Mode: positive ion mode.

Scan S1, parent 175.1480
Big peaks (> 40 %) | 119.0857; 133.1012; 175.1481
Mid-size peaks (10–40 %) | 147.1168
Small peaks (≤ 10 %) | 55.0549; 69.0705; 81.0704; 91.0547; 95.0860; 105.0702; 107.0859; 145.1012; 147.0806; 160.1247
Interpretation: The ion is C13H19+. Retention time: 554 s.
Annotated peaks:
- m/z 175.1481 C13H19+ (precursor)
- m/z 147.1168 C11H15+
- m/z 133.1012 C10H13+
- m/z 119.0857 C9H11+
- m/z 105.0702 C8H9+
- m/z 69.0705 C5H9+
Possible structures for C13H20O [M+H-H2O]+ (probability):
- 2,5,5-trimethyl-1,3,6,7-tetrahydronaphthalen-2-ol, CC1(O)CC=C2C(=CCCC2(C)C)C1 (12%)
- CC1=CC2=CC(O)CC(C)(C)C2CC1 (in silico) (3%)
- something else (85%)

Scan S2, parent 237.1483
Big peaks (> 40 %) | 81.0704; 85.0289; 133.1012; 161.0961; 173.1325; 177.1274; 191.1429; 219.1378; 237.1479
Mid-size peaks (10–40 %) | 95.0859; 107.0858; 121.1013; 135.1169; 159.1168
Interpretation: Level 3: related to the [M+H-2H2O]+ ion of Dihydroartemisinin, CC1CCC2C(C)C(O)OC3OC4(C)CCC1C32OO4, with -C (-12.0000 Da). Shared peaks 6, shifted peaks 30. That gives C14H21O3+. Treat the relationship as a lead only. Retention time: 554 s.
Annotated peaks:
- m/z 237.1479 C14H21O3+ (precursor)
- m/z 219.1378 C14H19O2+
- m/z 191.1429 C13H19O+
- m/z 177.1274 C12H17O+
- m/z 173.1325 C13H17+
- m/z 161.0961 C11H13O+
- m/z 159.1168 C12H15+
- m/z 135.1169 C10H15+
- m/z 133.1012 C10H13+
- m/z 121.1013 C9H13+
- m/z 107.0858 C8H11+
- m/z 95.0859 C7H11+
- m/z 81.0704 C6H9+

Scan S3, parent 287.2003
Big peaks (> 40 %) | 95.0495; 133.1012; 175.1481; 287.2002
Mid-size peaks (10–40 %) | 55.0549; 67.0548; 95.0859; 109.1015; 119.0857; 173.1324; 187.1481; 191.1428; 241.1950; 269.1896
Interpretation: The ion is C19H27O2+. Retention time: 554 s.
Annotated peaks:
- m/z 287.2002 C19H27O2+ (precursor)
- m/z 269.1896 C19H25O+
- m/z 241.1950 C18H25+
- m/z 191.1428 C13H19O+
- m/z 187.1481 C14H19+
- m/z 175.1481 C13H19+
- m/z 173.1324 C13H17+
- m/z 133.1012 C10H13+
- m/z 119.0857 C9H11+
- m/z 109.1015 C8H13+
- m/z 95.0859 C7H11+
- m/z 95.0495 C6H7O+
- m/z 67.0548 C5H7+
- m/z 55.0549 C4H7+
Possible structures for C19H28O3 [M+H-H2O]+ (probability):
- CCCCC1=C(C)C(O)(C=CC(C)=CC=O)C(C)(C)CC1=O (10%)
- something else (90%)

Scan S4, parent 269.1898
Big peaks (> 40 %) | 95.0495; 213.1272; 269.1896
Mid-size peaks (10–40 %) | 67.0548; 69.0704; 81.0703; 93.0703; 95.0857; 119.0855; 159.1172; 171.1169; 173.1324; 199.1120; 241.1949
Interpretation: The ion is C19H25O+. Possibly an in-source product of S3. Retention time: 555 s.
Annotated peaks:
- m/z 269.1896 C19H25O+ (precursor)
- m/z 241.1949 C18H25+
- m/z 213.1272 C15H17O+
- m/z 199.1120 C14H15O+
- m/z 173.1324 C13H17+
- m/z 171.1169 C13H15+
- m/z 159.1172 C12H15+
- m/z 119.0855 C9H11+
- m/z 95.0857 C7H11+
- m/z 95.0495 C6H7O+
- m/z 93.0703 C7H9+
- m/z 81.0703 C6H9+
- m/z 69.0704 C5H9+
- m/z 67.0548 C5H7+

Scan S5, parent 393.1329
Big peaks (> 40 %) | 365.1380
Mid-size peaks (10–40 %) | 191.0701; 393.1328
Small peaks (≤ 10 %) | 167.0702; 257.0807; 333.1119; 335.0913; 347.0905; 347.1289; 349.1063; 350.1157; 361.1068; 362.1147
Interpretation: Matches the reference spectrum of Tephrosin. Formula C23H22O7, ion [M+H-H2O]+, structure COc1cc2c(cc1OC)C1(O)C(=O)c3ccc4c(c3OC1CO2)C=CC(C)(C)O4. Belongs to Phenylpropanoids and polyketides > Isoflavonoids. Retention time: 556 s.
Annotated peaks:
- m/z 393.1328 C23H21O6+ (precursor)
- m/z 365.1380 C22H21O5+
- m/z 361.1068 C22H17O5+
- m/z 347.1289 C22H19O4+
- m/z 335.0913 C20H15O5+
- m/z 333.1119 C21H17O4+
- m/z 257.0807 C15H13O4+
- m/z 191.0701 C11H11O3+
- m/z 167.0702 C9H11O3+

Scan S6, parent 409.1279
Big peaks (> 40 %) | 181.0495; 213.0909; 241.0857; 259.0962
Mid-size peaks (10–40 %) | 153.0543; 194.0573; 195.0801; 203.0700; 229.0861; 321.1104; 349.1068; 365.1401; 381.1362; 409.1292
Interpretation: The ion is C23H21O7+. Retention time: 559 s.
Annotated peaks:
- m/z 409.1292 C23H21O7+ (precursor)
- m/z 349.1068 C21H17O5+
- m/z 259.0962 C15H15O4+
- m/z 241.0857 C15H13O3+
- m/z 229.0861 C14H13O3+
- m/z 213.0909 C14H13O2+
- m/z 203.0700 C12H11O3+
- m/z 195.0801 C14H11O+
- m/z 194.0573 C10H10O4+•
- m/z 181.0495 C9H9O4+
- m/z 153.0543 C8H9O3+

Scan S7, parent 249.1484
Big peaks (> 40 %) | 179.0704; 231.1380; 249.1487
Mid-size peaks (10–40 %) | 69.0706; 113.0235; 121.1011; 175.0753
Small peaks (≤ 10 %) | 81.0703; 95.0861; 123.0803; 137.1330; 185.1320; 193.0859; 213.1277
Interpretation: Likely formula C15H20O3 ([M+H]+, ion C15H21O3+). Retention time: 559 s.
Annotated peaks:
- m/z 249.1487 C15H21O3+ (precursor)
- m/z 231.1380 C15H19O2+
- m/z 213.1277 C15H17O+
- m/z 193.0859 C11H13O3+
- m/z 185.1320 C14H17+
- m/z 179.0704 C10H11O3+
- m/z 175.0753 C11H11O2+
- m/z 137.1330 C10H17+
- m/z 123.0803 C8H11O+
- m/z 121.1011 C9H13+
- m/z 113.0235 C5H5O3+
- m/z 95.0861 C7H11+
- m/z 81.0703 C6H9+
- m/z 69.0706 C5H9+

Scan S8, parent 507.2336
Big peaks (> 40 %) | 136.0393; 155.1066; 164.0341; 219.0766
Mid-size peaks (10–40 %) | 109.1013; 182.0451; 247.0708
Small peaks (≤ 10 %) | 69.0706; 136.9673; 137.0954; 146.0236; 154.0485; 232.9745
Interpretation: The ion is C25H35N2O9+. Class: Benzene and substituted derivatives. Retention time: 560 s.
Annotated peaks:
- m/z 247.0708 C12H11N2O4+
- m/z 219.0766 C11H11N2O3+
- m/z 182.0451 C8H8NO4+
- m/z 164.0341 C8H6NO3+
- m/z 155.1066 C9H15O2+
- m/z 136.0393 C7H6NO2+
- m/z 109.1013 C8H13+

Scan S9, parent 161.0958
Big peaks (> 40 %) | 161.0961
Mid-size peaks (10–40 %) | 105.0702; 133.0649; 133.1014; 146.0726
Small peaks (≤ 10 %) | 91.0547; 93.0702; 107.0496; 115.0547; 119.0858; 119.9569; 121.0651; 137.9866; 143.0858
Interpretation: The ion is C11H13O+. Retention time: 565 s.
Annotated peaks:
- m/z 161.0961 C11H13O+ (precursor)
- m/z 146.0726 C10H10O+•
- m/z 143.0858 C11H11+
- m/z 133.1014 C10H13+
- m/z 133.0649 C9H9O+
- m/z 121.0651 C8H9O+
- m/z 119.0858 C9H11+
- m/z 115.0547 C9H7+
- m/z 105.0702 C8H9+
- m/z 93.0702 C7H9+
- m/z 91.0547 C7H7+

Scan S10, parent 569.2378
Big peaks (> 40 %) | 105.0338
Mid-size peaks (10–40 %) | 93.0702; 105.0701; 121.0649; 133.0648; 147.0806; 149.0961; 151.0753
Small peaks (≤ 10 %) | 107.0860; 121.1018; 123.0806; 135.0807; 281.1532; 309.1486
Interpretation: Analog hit: Baccatin III | CC(=O)OC1=C2C(C)C(O)CC(O)(C(OC(=O)c3ccccc3)C3C4(OC(C)=O)COC4CC(O)C3(C)C1=O)C2(C)C | [M+H]+ | delta -18.0106 | -H2O. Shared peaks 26, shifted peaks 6. Ion formula C31H37O10+. The link is tentative. Retention time: 566 s.
Annotated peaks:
- m/z 309.1486 C20H21O3+
- m/z 281.1532 C19H21O2+
- m/z 151.0753 C9H11O2+
- m/z 149.0961 C10H13O+
- m/z 147.0806 C10H11O+
- m/z 135.0807 C9H11O+
- m/z 133.0648 C9H9O+
- m/z 123.0806 C8H11O+
- m/z 121.1018 C9H13+
- m/z 121.0649 C8H9O+
- m/z 107.0860 C8H11+
- m/z 105.0701 C8H9+
- m/z 105.0338 C7H5O+
- m/z 93.0702 C7H9+

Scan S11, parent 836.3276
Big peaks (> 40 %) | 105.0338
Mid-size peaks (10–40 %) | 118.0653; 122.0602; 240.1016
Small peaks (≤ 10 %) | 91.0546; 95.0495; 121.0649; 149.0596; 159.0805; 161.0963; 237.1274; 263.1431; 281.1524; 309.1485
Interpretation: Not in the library, but it fragments like Taxol (CC(=O)OC1=C2C(C)C(OC(=O)C(O)C(NC(=O)c3ccccc3)c3ccccc3)CC(O)(C(OC(=O)c3ccccc3)C3C4(OC(C)=O)COC4CC(O)C3(C)C1=O)C2(C)C) offset by -18.0106 = -H2O. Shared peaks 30, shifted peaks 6. Ion formula C47H50NO13+. Most simply water lost: an anhydro form, or an in-source dehydration ion of the same compound, position undetermined. Treat the relationship as a lead only. Retention time: 566 s.
Annotated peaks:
- m/z 309.1485 C20H21O3+
- m/z 263.1431 C19H19O+
- m/z 240.1016 C15H14NO2+
- m/z 237.1274 C17H17O+
- m/z 161.0963 C11H13O+
- m/z 159.0805 C11H11O+
- m/z 149.0596 C9H9O2+
- m/z 122.0602 C7H8NO+
- m/z 121.0649 C8H9O+
- m/z 118.0653 C8H8N+
- m/z 105.0338 C7H5O+
- m/z 95.0495 C6H7O+
- m/z 91.0546 C7H7+

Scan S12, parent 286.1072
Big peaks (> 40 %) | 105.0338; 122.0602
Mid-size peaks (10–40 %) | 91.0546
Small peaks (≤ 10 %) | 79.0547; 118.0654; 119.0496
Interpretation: [M+H]+, C16H15NO4, O=C(NC(c1ccccc1)C(O)C(=O)O)c1ccccc1, N-Benzoyl-(2R,3S)-3-phenylisoserine [level 2]. Class: Benzenoids / Benzene and substituted derivatives. Retention time: 566 s.
Annotated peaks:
- m/z 122.0602 C7H8NO+ (piece *NC(=O)c1ccccc1)
- m/z 119.0496 C8H7O+
- m/z 118.0654 C8H8N+
- m/z 105.0338 C7H5O+ benzoyl
- m/z 91.0546 C7H7+ benzyl/tropylium
- m/z 79.0547 C6H7+ (piece *c1ccccc1)

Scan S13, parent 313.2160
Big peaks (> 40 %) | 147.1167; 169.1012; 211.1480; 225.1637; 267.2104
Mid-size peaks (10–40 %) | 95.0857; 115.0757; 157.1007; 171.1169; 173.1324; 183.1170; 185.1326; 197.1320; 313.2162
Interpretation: The ion is C21H29O2+. Class: Prenol lipids. Retention time: 571 s.
Annotated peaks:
- m/z 313.2162 C21H29O2+ (precursor)
- m/z 267.2104 C20H27+
- m/z 225.1637 C17H21+
- m/z 211.1480 C16H19+
- m/z 197.1320 C15H17+
- m/z 185.1326 C14H17+
- m/z 183.1170 C14H15+
- m/z 173.1324 C13H17+
- m/z 171.1169 C13H15+
- m/z 169.1012 C13H13+
- m/z 157.1007 C12H13+
- m/z 147.1167 C11H15+
- m/z 115.0757 C6H11O2+
- m/z 95.0857 C7H11+

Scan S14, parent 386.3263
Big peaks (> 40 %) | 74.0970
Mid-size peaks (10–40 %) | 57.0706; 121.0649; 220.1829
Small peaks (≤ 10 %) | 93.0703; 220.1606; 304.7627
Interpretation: The ion is C22H44NO4+. Retention time: 571 s.
Annotated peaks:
- m/z 121.0649 C8H9O+
- m/z 93.0703 C7H9+
- m/z 74.0970 C4H12N+
- m/z 57.0706 C4H9+

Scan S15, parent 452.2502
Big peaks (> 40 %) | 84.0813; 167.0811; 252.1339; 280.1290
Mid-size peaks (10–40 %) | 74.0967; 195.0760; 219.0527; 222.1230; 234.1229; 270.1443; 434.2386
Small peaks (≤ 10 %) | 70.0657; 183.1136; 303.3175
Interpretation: The ion is C21H34N5O6+. Retention time: 571 s.
Annotated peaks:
- m/z 280.1290 C13H18N3O4+
- m/z 270.1443 C12H20N3O4+
- m/z 252.1339 C12H18N3O3+
- m/z 234.1229 C12H16N3O2+
- m/z 222.1230 C11H16N3O2+
- m/z 219.0527 C11H9NO4+•
- m/z 195.0760 C9H11N2O3+
- m/z 183.1136 C9H15N2O2+
- m/z 167.0811 C8H11N2O2+
- m/z 84.0813 C5H10N+
- m/z 74.0967 C4H12N+
- m/z 70.0657 C4H8N+

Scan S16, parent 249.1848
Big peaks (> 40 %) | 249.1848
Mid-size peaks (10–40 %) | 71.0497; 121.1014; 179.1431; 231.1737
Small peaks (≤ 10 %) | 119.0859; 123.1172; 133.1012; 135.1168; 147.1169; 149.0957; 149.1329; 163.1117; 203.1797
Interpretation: The ion is C16H25O2+. Retention time: 572 s.
Annotated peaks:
- m/z 249.1848 C16H25O2+ (precursor)
- m/z 231.1737 C16H23O+
- m/z 203.1797 C15H23+
- m/z 179.1431 C12H19O+
- m/z 163.1117 C11H15O+
- m/z 149.1329 C11H17+
- m/z 149.0957 C10H13O+
- m/z 147.1169 C11H15+
- m/z 135.1168 C10H15+
- m/z 133.1012 C10H13+
- m/z 123.1172 C9H15+
- m/z 121.1014 C9H13+
- m/z 119.0859 C9H11+
- m/z 71.0497 C4H7O+

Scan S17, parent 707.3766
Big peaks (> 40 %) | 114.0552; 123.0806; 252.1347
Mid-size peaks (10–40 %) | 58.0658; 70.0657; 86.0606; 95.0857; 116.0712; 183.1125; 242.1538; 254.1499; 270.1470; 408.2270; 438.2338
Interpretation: Likely formula C37H50N6O8 ([M+H]+, ion C37H51N6O8+). Class: Peptidomimetics. Retention time: 572 s.
Annotated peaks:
- m/z 438.2338 C20H32N5O6+
- m/z 254.1499 C12H20N3O3+
- m/z 252.1347 C12H18N3O3+
- m/z 242.1538 C16H20NO+
- m/z 183.1125 C9H15N2O2+
- m/z 123.0806 C8H11O+
- m/z 116.0712 C5H10NO2+
- m/z 114.0552 C5H8NO2+
- m/z 95.0857 C7H11+
- m/z 86.0606 C4H8NO+
- m/z 70.0657 C4H8N+
- m/z 58.0658 C3H8N+
Possible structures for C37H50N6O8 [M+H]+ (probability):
- CCCC=CC=CC(=O)NC(Cc1ccccc1)C(=O)NC1COC(=O)C2CCCN2C(=O)C(C)NC(=O)C(C)N(C)C(=O)C2CCCN2C1=O (in silico) (19%)
- something else (81%)

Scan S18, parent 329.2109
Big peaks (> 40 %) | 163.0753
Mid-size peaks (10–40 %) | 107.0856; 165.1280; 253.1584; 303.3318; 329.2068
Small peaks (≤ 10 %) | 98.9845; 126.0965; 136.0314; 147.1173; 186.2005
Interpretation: The ion is C21H29O3+. Retention time: 576 s.
Annotated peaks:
- m/z 253.1584 C18H21O+
- m/z 165.1280 C11H17O+
- m/z 163.0753 C10H11O2+
- m/z 147.1173 C11H15+
- m/z 107.0856 C8H11+

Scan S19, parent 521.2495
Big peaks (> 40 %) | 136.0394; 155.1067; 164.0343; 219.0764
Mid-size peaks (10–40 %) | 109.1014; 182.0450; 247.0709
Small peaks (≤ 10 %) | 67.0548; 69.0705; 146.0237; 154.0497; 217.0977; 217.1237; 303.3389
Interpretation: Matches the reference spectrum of Antimycin A3. Formula C26H36N2O9, ion [M+H]+, structure CCCCC1C(=O)OC(C)C(NC(=O)c2cccc(NC=O)c2O)C(=O)OC(C)C1OC(=O)CC(C)C. Compound class: Benzenoids > Benzene and substituted derivatives. Retention time: 576 s.
Annotated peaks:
- m/z 247.0709 C12H11N2O4+
- m/z 219.0764 C11H11N2O3+
- m/z 182.0450 C8H8NO4+
- m/z 164.0343 C8H6NO3+ (piece *C(=O)c1cccc(NC=O)c1O)
- m/z 155.1067 C9H15O2+
- m/z 154.0497 C7H8NO3+
- m/z 136.0394 C7H6NO2+ (piece *c1cccc(NC=O)c1O)
- m/z 109.1014 C8H13+
- m/z 67.0548 C5H7+

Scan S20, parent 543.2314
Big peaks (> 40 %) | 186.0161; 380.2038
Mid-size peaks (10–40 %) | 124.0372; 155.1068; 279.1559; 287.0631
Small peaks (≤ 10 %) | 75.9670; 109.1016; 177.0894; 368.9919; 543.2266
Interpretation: [M+Na]+ of C26H36N2O9: Antimycin A3, CCCCC1C(=O)OC(C)C(NC(=O)c2cccc(NC=O)c2O)C(=O)OC(C)C1OC(=O)CC(C)C, or an isomer much like it. Class: Benzene and substituted derivatives. Retention time: 576 s.
Annotated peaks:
- m/z 543.2266 C26H36N2NaO9+ (precursor)
- m/z 380.2038 C18H31NNaO6+
- m/z 287.0631 C12H12N2NaO5+
- m/z 279.1559 C11H23N2O6+
- m/z 186.0161 C8H5NNaO3+
- m/z 177.0894 C9H14NaO2+
- m/z 155.1068 C9H15O2+
- m/z 124.0372 C4H7NNaO2+
- m/z 109.1016 C8H13+
Possible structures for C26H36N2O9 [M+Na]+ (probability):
- Antimycin A3, CCCCC1C(=O)OC(C)C(NC(=O)c2cccc(NC=O)c2O)C(=O)OC(C)C1OC(=O)CC(C)C (38%)
- Antimycin A3a 2'R-epimer, CCCCC1C(=O)OC(C)C(NC(=O)c2cccc(NC=O)c2O)C(=O)OC(C)C1OC(=O)C(C)CC (6%)
- CCCCOC1C(C)OC(=O)C(NC(=O)c2cccc(NC=O)c2O)C(C)OC(=O)C1CCC1COC1 (6%)
- CCCCC1C(=O)OC(C)C(NC(=O)c2ccc(NC=O)c(O)c2)C(=O)OC(C)C1OC(=O)C(C)(C)C (4%)
- something else (46%)

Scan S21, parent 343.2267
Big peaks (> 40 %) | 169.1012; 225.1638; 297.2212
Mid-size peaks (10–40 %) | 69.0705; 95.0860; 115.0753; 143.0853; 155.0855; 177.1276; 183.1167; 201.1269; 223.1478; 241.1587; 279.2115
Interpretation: The ion is C22H31O3+. Retention time: 577 s.
Annotated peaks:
- m/z 297.2212 C21H29O+
- m/z 279.2115 C21H27+
- m/z 241.1587 C17H21O+
- m/z 225.1638 C17H21+
- m/z 223.1478 C17H19+
- m/z 201.1269 C14H17O+
- m/z 183.1167 C14H15+
- m/z 177.1276 C12H17O+
- m/z 169.1012 C13H13+
- m/z 155.0855 C12H11+
- m/z 143.0853 C11H11+
- m/z 115.0753 C6H11O2+
- m/z 95.0860 C7H11+
- m/z 69.0705 C5H9+

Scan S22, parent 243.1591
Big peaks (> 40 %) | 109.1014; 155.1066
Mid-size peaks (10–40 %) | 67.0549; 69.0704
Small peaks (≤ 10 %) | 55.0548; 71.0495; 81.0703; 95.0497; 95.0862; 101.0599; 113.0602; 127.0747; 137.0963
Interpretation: Likely formula C13H22O4 ([M+H]+, ion C13H23O4+). Retention time: 578 s.
Annotated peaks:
- m/z 155.1066 C9H15O2+
- m/z 137.0963 C9H13O+
- m/z 109.1014 C8H13+
- m/z 101.0599 C5H9O2+
- m/z 81.0703 C6H9+
- m/z 69.0704 C5H9+
- m/z 67.0549 C5H7+
- m/z 55.0548 C4H7+
Possible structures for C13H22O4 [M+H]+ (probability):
- (4-butyl-2-methyl-5-oxooxolan-3-yl) 2-methylpropanoate, CCCCC1C(=O)OC(C)C1OC(=O)C(C)C (25%)
- something else (75%)

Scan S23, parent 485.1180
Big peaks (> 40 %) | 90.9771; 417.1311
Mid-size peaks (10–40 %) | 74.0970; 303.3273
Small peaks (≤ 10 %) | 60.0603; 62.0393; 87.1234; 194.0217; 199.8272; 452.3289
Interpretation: No annotation. Retention time: 580 s.

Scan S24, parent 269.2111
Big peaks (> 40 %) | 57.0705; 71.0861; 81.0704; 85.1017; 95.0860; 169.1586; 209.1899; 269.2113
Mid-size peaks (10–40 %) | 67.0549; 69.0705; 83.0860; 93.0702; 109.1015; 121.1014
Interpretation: The ion is C16H29O3+. Retention time: 582 s.
Annotated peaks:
- m/z 269.2113 C16H29O3+ (precursor)
- m/z 209.1899 C14H25O+
- m/z 169.1586 C11H21O+
- m/z 121.1014 C9H13+
- m/z 109.1015 C8H13+
- m/z 95.0860 C7H11+
- m/z 93.0702 C7H9+
- m/z 85.1017 C6H13+
- m/z 83.0860 C6H11+
- m/z 81.0704 C6H9+
- m/z 71.0861 C5H11+
- m/z 69.0705 C5H9+
- m/z 67.0549 C5H7+
- m/z 57.0705 C4H9+

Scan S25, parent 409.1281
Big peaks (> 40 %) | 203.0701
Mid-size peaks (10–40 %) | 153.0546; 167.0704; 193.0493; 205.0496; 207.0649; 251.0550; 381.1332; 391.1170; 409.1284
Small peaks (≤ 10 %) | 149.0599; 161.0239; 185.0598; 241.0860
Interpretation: The ion is C23H21O7+. Retention time: 586 s.
Annotated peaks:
- m/z 409.1284 C23H21O7+ (precursor)
- m/z 391.1170 C23H19O6+
- m/z 381.1332 C22H21O6+
- m/z 251.0550 C12H11O6+
- m/z 241.0860 C15H13O3+
- m/z 207.0649 C11H11O4+
- m/z 205.0496 C11H9O4+
- m/z 203.0701 C12H11O3+
- m/z 193.0493 C10H9O4+
- m/z 185.0598 C12H9O2+
- m/z 167.0704 C9H11O3+
- m/z 161.0239 C9H5O3+
- m/z 153.0546 C8H9O3+
- m/z 149.0599 C9H9O2+

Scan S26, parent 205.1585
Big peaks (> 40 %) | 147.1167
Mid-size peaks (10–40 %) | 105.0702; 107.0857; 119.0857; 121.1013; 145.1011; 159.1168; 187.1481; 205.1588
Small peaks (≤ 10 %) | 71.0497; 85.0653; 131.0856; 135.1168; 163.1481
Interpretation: The ion is C14H21O+. Retention time: 588 s.
Annotated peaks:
- m/z 205.1588 C14H21O+ (precursor)
- m/z 187.1481 C14H19+
- m/z 163.1481 C12H19+
- m/z 159.1168 C12H15+
- m/z 147.1167 C11H15+
- m/z 145.1011 C11H13+
- m/z 135.1168 C10H15+
- m/z 131.0856 C10H11+
- m/z 121.1013 C9H13+
- m/z 119.0857 C9H11+
- m/z 107.0857 C8H11+
- m/z 105.0702 C8H9+
- m/z 85.0653 C5H9O+
- m/z 71.0497 C4H7O+

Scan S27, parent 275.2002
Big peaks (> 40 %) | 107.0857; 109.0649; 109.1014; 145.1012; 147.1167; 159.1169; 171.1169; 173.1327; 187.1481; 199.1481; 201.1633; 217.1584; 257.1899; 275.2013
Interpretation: The ion is C18H27O2+. Retention time: 588 s.
Annotated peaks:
- m/z 275.2013 C18H27O2+ (precursor)
- m/z 257.1899 C18H25O+
- m/z 217.1584 C15H21O+
- m/z 201.1633 C15H21+
- m/z 199.1481 C15H19+
- m/z 187.1481 C14H19+
- m/z 173.1327 C13H17+
- m/z 171.1169 C13H15+
- m/z 159.1169 C12H15+
- m/z 147.1167 C11H15+
- m/z 145.1012 C11H13+
- m/z 109.1014 C8H13+
- m/z 109.0649 C7H9O+
- m/z 107.0857 C8H11+

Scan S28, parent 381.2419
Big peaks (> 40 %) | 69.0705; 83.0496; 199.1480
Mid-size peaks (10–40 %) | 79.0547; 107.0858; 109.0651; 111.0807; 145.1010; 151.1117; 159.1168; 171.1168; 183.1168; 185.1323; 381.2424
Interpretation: The ion is C25H33O3+. Retention time: 588 s.
Annotated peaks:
- m/z 381.2424 C25H33O3+ (precursor)
- m/z 199.1480 C15H19+
- m/z 185.1323 C14H17+
- m/z 183.1168 C14H15+
- m/z 171.1168 C13H15+
- m/z 159.1168 C12H15+
- m/z 151.1117 C10H15O+
- m/z 145.1010 C11H13+
- m/z 111.0807 C7H11O+
- m/z 109.0651 C7H9O+
- m/z 107.0858 C8H11+
- m/z 83.0496 C5H7O+
- m/z 79.0547 C6H7+
- m/z 69.0705 C5H9+

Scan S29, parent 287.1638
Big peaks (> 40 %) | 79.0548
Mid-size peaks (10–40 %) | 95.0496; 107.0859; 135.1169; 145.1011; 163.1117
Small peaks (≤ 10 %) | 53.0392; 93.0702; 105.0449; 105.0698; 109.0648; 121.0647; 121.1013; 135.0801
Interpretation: Precursor ion composition C18H23O3+; no structure assigned. Retention time: 589 s.
Annotated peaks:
- m/z 163.1117 C11H15O+
- m/z 145.1011 C11H13+
- m/z 135.1169 C10H15+
- m/z 135.0801 C9H11O+
- m/z 121.1013 C9H13+
- m/z 121.0647 C8H9O+
- m/z 109.0648 C7H9O+
- m/z 107.0859 C8H11+
- m/z 105.0698 C8H9+
- m/z 95.0496 C6H7O+
- m/z 93.0702 C7H9+
- m/z 79.0548 C6H7+
- m/z 53.0392 C4H5+

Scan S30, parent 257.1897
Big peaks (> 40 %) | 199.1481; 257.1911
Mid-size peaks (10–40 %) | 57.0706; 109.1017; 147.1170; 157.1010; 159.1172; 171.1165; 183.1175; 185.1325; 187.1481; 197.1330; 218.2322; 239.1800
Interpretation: The ion is C18H25O+. May be an in-source fragment of S27. Retention time: 589 s.
Annotated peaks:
- m/z 257.1911 C18H25O+ (precursor)
- m/z 239.1800 C18H23+
- m/z 199.1481 C15H19+
- m/z 197.1330 C15H17+
- m/z 187.1481 C14H19+
- m/z 185.1325 C14H17+
- m/z 183.1175 C14H15+
- m/z 171.1165 C13H15+
- m/z 159.1172 C12H15+
- m/z 157.1010 C12H13+
- m/z 147.1170 C11H15+
- m/z 109.1017 C8H13+
- m/z 57.0706 C4H9+

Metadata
Mass spectrometer: Q Exactive HF
Preparation in this study: Natural product standards at 5 ug/mL; DDA LC-MS/MS on Q Exactive HF with stepped normalized collision energy 20-30-40.
Run type: standard
Method: DDA, stepped NCE 20-30-40, Q Exactive HF
Material: natural product standards
Dose: 5 ug/mL
Title: CMFI Mass Spec Seminar Test Data
MassIVE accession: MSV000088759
